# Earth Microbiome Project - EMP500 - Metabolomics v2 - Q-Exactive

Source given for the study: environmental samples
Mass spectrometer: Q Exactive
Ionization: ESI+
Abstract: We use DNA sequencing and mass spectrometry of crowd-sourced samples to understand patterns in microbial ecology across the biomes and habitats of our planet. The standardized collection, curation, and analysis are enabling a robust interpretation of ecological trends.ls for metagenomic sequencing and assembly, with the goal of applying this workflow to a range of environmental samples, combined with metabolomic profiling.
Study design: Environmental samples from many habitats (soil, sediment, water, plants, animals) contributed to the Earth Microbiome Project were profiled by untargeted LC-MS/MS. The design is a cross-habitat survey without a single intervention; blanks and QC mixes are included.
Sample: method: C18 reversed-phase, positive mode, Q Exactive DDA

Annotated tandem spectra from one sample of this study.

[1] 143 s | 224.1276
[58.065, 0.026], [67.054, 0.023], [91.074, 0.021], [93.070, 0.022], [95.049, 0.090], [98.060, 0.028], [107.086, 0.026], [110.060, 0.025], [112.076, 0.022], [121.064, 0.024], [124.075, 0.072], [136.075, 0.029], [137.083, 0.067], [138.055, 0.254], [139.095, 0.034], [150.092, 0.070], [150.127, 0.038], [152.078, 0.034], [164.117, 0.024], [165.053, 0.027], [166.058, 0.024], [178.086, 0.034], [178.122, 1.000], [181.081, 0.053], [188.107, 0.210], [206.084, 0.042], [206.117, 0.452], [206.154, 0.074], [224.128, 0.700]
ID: Ion formula C12H18NO3+; adduct and structure open. Estimated probability 0.99.

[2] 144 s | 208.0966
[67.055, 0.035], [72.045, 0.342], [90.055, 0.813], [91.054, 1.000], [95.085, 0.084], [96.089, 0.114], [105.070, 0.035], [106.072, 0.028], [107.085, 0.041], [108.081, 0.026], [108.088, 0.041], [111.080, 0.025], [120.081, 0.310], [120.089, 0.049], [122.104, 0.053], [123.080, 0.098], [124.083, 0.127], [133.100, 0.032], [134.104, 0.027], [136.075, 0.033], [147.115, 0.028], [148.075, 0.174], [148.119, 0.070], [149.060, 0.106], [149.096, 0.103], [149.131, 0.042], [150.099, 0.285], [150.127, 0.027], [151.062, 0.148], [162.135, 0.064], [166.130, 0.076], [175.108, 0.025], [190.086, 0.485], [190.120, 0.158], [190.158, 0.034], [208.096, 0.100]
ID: Fragments: 190.086 C11H12NO2+, 91.054 C7H7+, 90.055 C3H8NO2+. Ion C11H14NO3+, likely [M+H]+ of C11H13NO3; structure open. Estimated probability 0.93.
Ranked candidates for C11H13NO3 [M+H]+: phenylacetylalanine, CC(NC(=O)Cc1ccccc1)C(=O)O, p=17% | none of these, p=83%

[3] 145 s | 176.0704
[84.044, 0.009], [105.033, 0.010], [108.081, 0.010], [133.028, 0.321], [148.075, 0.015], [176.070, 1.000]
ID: Ion formula C10H10NO2+; adduct and structure open. This ion alone may not settle the call. Estimated probability 0.95.
